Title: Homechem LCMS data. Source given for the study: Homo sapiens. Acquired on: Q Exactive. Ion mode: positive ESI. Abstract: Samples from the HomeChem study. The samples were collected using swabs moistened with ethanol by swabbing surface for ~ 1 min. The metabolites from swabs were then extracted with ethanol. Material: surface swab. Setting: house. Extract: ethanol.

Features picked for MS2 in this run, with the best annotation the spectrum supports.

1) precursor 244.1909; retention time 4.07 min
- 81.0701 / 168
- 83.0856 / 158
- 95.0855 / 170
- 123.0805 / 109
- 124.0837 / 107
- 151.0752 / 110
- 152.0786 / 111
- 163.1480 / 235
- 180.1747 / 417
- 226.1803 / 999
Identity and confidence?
Peaks explained: 226.1803 C13H24NO2+, 180.1747 C12H22N+, 163.1480 C12H19+, 95.0855 C7H11+, 83.0856 C6H11+, 81.0701 C6H9+. C13H26NO3+; most likely C13H25NO3 as [M+H]+. No structure assigned. (p = 0.95).
Possible structures for C13H25NO3 [M+H]+ (probability): 13-amino-13-oxotridecanoic acid, NC(=O)CCCCCCCCCCCC(=O)O (in silico) (0.21); other (0.79)

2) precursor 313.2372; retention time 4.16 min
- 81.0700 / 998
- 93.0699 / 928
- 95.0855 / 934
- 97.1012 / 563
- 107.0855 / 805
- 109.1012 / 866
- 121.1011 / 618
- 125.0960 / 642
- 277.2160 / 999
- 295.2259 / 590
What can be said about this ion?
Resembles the [M+H]+ spectrum of FA 18:3;O (m/z 295.2268); the precursor differs by +H2O. That gives C18H33O4+. Treat the relationship as a lead only.

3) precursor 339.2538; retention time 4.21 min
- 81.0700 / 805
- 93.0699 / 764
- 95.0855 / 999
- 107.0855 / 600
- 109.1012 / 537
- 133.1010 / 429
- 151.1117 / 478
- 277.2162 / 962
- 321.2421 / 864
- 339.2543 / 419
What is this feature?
C20H35O4+; most likely C20H34O4 as [M+H]+. No structure assigned. (p = 0.94)

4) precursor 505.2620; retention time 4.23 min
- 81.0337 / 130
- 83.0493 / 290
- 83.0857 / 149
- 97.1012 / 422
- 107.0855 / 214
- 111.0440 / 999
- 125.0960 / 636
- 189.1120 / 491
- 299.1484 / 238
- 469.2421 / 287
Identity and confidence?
C24H41O11+; most likely C24H40O11 as [M+H]+. No structure assigned. (p = 0.92)

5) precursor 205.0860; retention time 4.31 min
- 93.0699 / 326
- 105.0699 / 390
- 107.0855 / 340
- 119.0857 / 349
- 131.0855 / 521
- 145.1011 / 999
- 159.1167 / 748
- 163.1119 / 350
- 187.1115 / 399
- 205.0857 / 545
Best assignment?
Composition C12H13O3+; not identified further. (p = 1.00)

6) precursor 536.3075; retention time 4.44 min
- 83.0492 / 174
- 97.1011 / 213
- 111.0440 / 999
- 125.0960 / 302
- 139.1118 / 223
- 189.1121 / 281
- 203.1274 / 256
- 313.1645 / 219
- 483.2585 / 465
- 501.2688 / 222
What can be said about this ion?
C25H46NO11+; most likely C25H42O11 as [M+NH4]+. No structure assigned. (p = 0.91)

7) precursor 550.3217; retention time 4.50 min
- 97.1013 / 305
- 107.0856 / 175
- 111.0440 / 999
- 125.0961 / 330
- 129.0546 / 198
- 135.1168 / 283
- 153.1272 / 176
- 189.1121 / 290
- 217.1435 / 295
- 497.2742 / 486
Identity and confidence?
C26H48NO11+; most likely C26H44O11 as [M+NH4]+. No structure assigned. (p = 1.00)

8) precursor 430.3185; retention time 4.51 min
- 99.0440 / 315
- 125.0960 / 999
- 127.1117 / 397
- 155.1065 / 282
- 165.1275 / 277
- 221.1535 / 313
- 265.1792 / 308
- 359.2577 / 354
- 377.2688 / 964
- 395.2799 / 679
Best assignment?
C23H44NO6+; most likely C23H40O6 as [M+NH4]+. No structure assigned. (p = 0.90)

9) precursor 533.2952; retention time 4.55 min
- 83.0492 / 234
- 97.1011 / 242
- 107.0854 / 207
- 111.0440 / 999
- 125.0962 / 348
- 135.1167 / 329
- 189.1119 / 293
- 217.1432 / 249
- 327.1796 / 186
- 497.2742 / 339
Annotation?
Tentative composition C26H45O11+. This ion alone may not settle the call. (p = 0.89)

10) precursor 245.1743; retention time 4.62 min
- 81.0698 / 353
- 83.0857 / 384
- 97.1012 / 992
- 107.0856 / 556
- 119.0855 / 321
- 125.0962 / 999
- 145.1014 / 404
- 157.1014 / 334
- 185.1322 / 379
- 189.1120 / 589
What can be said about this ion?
C13H25O4+; most likely C13H24O4 as [M+H]+. No structure assigned. (p = 0.95)

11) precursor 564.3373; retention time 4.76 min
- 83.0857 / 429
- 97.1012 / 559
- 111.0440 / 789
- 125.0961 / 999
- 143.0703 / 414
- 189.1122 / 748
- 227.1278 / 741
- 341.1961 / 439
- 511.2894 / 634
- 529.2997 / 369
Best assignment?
Assigned ions: 189.1122 C9H17O4+, 125.0961 C8H13O+, 111.0440 C6H7O2+. C27H50NO11+; most likely C27H46O11 as [M+NH4]+. No structure assigned. (p = 0.96)

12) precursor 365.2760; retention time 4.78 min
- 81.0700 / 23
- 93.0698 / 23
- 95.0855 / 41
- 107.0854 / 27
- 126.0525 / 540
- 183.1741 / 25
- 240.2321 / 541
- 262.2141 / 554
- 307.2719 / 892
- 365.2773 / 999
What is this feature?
Lauramidopropyl betaine, CCCCCCCCCCCC(=O)NCCC[N+](C)(C)CC(=O)[O-] or a close isomer (C19H38N2O3, [M+Na]+). Likely class: Carboxylic acids and derivatives. (p = 0.93).
Possible structures for C19H38N2O3 [M+Na]+ (probability): Lauramidopropyl betaine, CCCCCCCCCCCC(=O)NCCC[N+](C)(C)CC(=O)[O-] (0.93); other (0.07)

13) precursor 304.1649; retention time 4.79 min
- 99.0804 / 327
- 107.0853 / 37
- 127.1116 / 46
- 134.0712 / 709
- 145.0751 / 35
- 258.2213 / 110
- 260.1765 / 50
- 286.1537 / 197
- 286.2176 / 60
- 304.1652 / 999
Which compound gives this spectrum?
Composition C16H22N3O3+; not identified further. (p = 0.93)

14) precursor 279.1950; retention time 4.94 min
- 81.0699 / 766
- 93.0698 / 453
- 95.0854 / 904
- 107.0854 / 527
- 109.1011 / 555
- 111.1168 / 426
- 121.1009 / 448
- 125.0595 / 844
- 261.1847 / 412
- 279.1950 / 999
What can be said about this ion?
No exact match. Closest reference: b-Caryophyllene oxide, C=C1CCC2OC2(C)CCC2C1CC2(C)C ([M+H]+ 221.1900), shifted by +58.0055 (+C2H2O2). Ion C17H27O3+, neutral C17H26O3. Treat the relationship as a lead only.

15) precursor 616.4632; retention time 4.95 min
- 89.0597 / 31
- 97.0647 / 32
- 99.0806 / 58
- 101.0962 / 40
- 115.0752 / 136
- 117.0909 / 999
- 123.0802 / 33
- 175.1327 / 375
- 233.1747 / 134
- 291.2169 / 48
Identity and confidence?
PPG (10), CC(O)COC(C)COC(C)COC(C)COC(C)COC(C)COC(C)COC(C)COC(C)COC(C)CO or a close isomer (C30H62O11, [M+NH4]+). (p = 0.94).
Possible structures for C30H62O11 [M+NH4]+ (probability): PPG (10), CC(O)COC(C)COC(C)COC(C)COC(C)COC(C)COC(C)COC(C)COC(C)COC(C)CO (0.47); CC(O)COC(C)COC(C)COC(C)COC(C)COCC(C)OCC(C)OCC(C)OCC(C)OCC(C)O (0.10); other (0.43)

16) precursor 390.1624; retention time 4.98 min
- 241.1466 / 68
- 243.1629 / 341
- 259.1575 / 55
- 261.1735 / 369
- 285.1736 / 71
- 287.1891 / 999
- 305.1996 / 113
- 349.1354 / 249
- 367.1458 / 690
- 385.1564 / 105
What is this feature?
No annotation.

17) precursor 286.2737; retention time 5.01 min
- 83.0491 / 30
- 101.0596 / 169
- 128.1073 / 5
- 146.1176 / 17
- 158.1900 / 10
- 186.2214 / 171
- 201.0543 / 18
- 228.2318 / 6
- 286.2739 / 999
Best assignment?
Peaks explained: 186.2214 C12H28N+, 146.1176 C7H16NO2+, 101.0596 C5H9O2+, 83.0491 C5H7O+. C17H36NO2+; most likely C17H36NO2 as [M]+. No structure assigned. (p = 0.87).
Possible structures for C17H36NO2 [M]+ (probability): CCCCCCCCCC[N+](C)(C)CCCCC(=O)O (in silico) (0.19); other (0.81)

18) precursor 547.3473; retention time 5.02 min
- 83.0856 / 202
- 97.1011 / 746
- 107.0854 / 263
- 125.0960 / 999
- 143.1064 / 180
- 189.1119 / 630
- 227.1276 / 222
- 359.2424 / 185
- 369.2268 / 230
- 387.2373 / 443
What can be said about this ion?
Main product ions: 387.2373 C20H35O7+, 189.1119 C9H17O4+, 125.0960 C8H13O+, 97.1011 C7H13+. C28H51O10+; most likely C28H50O10 as [M+H]+. No structure assigned. (p = 0.84)

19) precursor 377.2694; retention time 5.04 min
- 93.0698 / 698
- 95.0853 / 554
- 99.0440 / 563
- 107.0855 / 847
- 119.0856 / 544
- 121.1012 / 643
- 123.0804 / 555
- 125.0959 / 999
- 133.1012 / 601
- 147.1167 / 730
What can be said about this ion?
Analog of 5-(1,2,4a,5-tetramethyl-7-oxo-3,4,8,8a-tetrahydro-2H-naphthalen-1-yl)-3-methylpentanoic acid (CC1=CC(=O)CC2C1(C)CCC(C)C2(C)CCC(C)CC(=O)O); mass difference +56.0262, +C3H4O. Ion C23H37O4+, neutral C23H36O4. Treat the relationship as a lead only.

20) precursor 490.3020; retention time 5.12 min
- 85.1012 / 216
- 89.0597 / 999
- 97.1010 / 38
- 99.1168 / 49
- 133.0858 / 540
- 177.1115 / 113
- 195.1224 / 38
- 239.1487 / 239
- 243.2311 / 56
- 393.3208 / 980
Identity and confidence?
C21H48NO9S+; most likely C21H44O9S as [M+NH4]+. No structure assigned. (p = 0.95).
Possible structures for C21H44O9S [M+NH4]+ (probability): CCCCCCCCCCCOCCOCCOCCOCCOCCOS(=O)(=O)O (in silico) (0.19); other (0.81)
